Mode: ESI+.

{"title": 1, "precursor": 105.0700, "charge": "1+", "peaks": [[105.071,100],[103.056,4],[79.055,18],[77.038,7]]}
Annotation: Composition C8H9+; not identified further. RT = 3.8 min.
Assigned peaks: 77.038: C6H5+ loss of C2H4; 79.055: C6H7+ loss of C2H2; 105.071: precursor
Ranked candidates for C8H10O [M+H-H2O]+: 0.11 1-Phenylethanol, CC(O)c1ccccc1; 0.11 1-ethenylcyclohexa-2,4-dien-1-ol, C=CC1(O)C=CC=CC1; 0.07 4-Methylbenzyl alcohol, Cc1ccc(CO)cc1; 0.05 2-Methylbenzyl alcohol, Cc1ccccc1CO; 0.66 not listed

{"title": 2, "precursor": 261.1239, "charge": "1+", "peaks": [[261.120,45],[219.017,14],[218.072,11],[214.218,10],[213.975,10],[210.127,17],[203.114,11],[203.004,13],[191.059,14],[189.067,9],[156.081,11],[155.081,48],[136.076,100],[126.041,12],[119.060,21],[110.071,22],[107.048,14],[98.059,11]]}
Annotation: Ion C14H17N2O3+, likely [M+H]+ of C14H16N2O3; structure open. RT = 4.5 min.
Assigned peaks: 98.059: C5H8NO+; 107.048: C7H7O+; 119.060: C7H7N2+; 136.076: C8H10NO+; 155.081: C7H11N2O2+; 189.067: C10H9N2O2+ loss of C4H8O; 191.059: C13H7N2+ loss of CH10O3
Ranked candidates for C14H16N2O3 [M+H]+: 0.37 cyclo(tyrosyl-prolyl), O=C1NC(Cc2ccc(O)cc2)C(=O)N2CCCC12; 0.63 not listed

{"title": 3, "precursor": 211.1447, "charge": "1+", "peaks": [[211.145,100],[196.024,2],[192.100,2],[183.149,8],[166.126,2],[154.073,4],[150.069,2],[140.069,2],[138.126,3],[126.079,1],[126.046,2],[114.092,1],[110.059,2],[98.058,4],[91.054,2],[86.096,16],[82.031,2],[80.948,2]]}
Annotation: Composition C11H19N2O2+; not identified further. Class: Carboxylic acids and derivatives. RT = 5.2 min.
Assigned peaks: 86.096: C5H12N+; 91.054: C7H7+; 110.059: C6H8NO+; 114.092: C6H12NO+ loss of C5H7NO; 183.149: C10H19N2O+ loss of CO; 211.145: precursor
Ranked candidates for C11H18N2O2 [M+H]+: 0.34 Cyclo(proline-leucine), CC(C)CC1NC(=O)C2CCCN2C1=O; 0.06 CCCCC1NC(=O)C2CCCN2C1=O; 0.60 not listed

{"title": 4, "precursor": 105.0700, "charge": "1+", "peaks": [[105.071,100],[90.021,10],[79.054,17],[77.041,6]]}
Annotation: Composition C8H9+; not identified further. RT = 11.0 min.
Assigned peaks: 79.054: C6H7+ loss of C2H2; 105.071: precursor

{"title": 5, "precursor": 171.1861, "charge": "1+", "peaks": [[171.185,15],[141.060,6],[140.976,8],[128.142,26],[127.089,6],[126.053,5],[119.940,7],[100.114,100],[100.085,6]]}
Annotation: Composition C10H23N2+; not identified further. RT = 10.0 min.
Assigned peaks: 100.114: C6H14N+ loss of C4H9N; 128.142: C8H18N+ loss of C2H5N; 171.185: precursor

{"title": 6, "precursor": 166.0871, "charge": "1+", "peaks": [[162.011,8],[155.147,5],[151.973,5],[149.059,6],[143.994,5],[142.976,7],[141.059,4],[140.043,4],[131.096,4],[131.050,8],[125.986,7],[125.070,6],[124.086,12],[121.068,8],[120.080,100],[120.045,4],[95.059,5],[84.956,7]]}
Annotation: Ion C9H12NO2+, likely [M+H]+ of C9H11NO2; structure open. RT = 4.4 min.
Assigned peaks: 120.080: C8H10N+ loss of CH2O2; 131.050: C9H7O+ loss of H2O + NH3; 149.059: C9H9O2+ loss of NH3
Ranked candidates: 0.18 Phenylalanine, NC(Cc1ccccc1)C(=O)O as [M+H]+; 0.04 Cinnamic acid, O=C(O)C=Cc1ccccc1 as [M+NH4]+; 0.78 not listed

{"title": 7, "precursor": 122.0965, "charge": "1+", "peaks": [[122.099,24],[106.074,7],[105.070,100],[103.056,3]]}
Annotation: Composition C8H12N+; not identified further. RT = 5.9 min.
Assigned peaks: 105.070: C8H9+ loss of NH3

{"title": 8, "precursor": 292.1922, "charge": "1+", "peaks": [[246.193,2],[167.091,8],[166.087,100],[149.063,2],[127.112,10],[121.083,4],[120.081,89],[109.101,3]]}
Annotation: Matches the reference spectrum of Phe-C8:0. Formula C17H25NO3, ion [M+H]+, structure CCCCCCCC(=O)NC(Cc1ccccc1)C(=O)O. RT = 3.9 min.
Assigned peaks: 109.101: C8H13+; 120.081: C8H10N+ phenylalanine immonium; 127.112: C8H15O+ from *C(=O)CCCCCCC; 166.087: C9H12NO2+ from *NC(Cc1ccccc1)C(=O)O

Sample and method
Organism listed for the study: Escherichia coli
MS platform: maXis 4G
Sample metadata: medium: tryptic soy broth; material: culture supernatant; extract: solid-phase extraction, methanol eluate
Project: AMG Bloom Attack
